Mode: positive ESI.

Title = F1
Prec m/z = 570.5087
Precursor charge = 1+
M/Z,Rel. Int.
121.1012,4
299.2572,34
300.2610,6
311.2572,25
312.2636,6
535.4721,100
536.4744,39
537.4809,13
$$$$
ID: Fragments are those of a diacylglycerol. Mass fits DG 15:0_16:1, C34H64O5, as [M+NH4]+. Eluted at 16.7 min.
Annotated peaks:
  535.4721 = C34H63O4+ (H2O + NH3 lost)
  311.2572 = C19H35O3+
  299.2572 = C18H35O3+
  121.1012 = C9H13+

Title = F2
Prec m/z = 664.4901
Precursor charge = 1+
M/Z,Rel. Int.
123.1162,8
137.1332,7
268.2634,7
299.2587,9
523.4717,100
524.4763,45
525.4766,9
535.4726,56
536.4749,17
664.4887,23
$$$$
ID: The ion is C35H71NO8P+. Estimated probability 0.98. Eluted at 16.7 min.
Annotated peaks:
  664.4887 = C35H71NO8P+ (precursor)
  535.4726 = C34H63O4+
  523.4717 = C33H63O4+
  299.2587 = C18H35O3+
  268.2634 = C17H34NO+
  137.1332 = C10H17+
  123.1162 = C9H15+

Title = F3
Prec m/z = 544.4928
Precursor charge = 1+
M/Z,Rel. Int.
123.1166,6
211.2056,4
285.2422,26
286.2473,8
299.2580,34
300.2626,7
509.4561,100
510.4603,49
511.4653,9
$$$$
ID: [M+NH4]+ of DG 14:0_15:0, C32H62O5 (rule-based lipid annotation). Eluted at 16.6 min.
Annotated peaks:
  509.4561 = C32H61O4+ (H2O + NH3 lost)
  299.2580 = C18H35O3+
  285.2422 = C17H33O3+
  211.2056 = C14H27O+
  123.1166 = C9H15+

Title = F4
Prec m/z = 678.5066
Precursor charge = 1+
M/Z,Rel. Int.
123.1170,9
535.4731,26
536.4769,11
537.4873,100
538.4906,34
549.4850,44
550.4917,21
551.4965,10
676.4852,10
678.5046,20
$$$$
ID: Formula only (level 4): ion C36H73NO8P+; adduct uncertain. Eluted at 16.4 min.
Annotated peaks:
  678.5046 = C36H73NO8P+ (precursor)
  537.4873 = C34H65O4+
  535.4731 = C34H63O4+
  123.1170 = C9H15+

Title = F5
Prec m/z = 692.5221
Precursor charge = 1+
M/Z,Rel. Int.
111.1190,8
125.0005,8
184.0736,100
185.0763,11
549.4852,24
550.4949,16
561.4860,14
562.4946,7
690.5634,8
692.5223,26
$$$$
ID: Lipid: PC 29:0 (C37H74NO8P, [M+H]+). Eluted at 17.1 min.
Annotated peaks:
  692.5223 = C37H75NO8P+ (precursor)
  562.4946 = C32H69NO4P+
  561.4860 = C36H65O4+
  550.4949 = C31H69NO4P+
  184.0736 = C5H15NO4P+
  125.0005 = C2H6O4P+

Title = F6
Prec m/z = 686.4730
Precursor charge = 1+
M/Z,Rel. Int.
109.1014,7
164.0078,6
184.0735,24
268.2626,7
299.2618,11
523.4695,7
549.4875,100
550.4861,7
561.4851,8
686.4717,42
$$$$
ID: [M+Na]+ of PE 30:0, C35H70NO8P. Another ion of the same compound would help confirm this. Estimated probability 0.92. Eluted at 16.2 min.
Annotated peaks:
  686.4717 = C35H70NNaO8P+ (precursor)
  561.4851 = C34H66NaO4+
  549.4875 = C33H66NaO4+
  523.4695 = C31H64NaO4+
  299.2618 = C21H33N+•
  268.2626 = C17H34NO+
  164.0078 = C2H8NNaO4P+
  109.1014 = C8H13+

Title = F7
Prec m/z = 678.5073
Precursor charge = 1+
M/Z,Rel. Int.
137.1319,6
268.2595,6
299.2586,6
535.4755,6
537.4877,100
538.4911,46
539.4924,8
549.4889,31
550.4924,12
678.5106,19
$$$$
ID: Level 3: PE 31:0 | C36H72NO8P | [M+H]+. Sum composition; the individual chains are not resolved. Eluted at 16.9 min.
Annotated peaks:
  678.5106 = C36H73NO8P+ (precursor)
  549.4889 = C35H65O4+
  537.4877 = C34H65O4+
  535.4755 = C34H63O4+
  299.2586 = C18H35O3+
  137.1319 = C10H17+

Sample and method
Organism or sample type: Stenotrophomonas
Acquired on: maXis 4G
Sample metadata: material: microbial isolate extract
Dataset: Subset of metabolome from diseased human lung for protocol example
Tags: diseased human lung metabolome
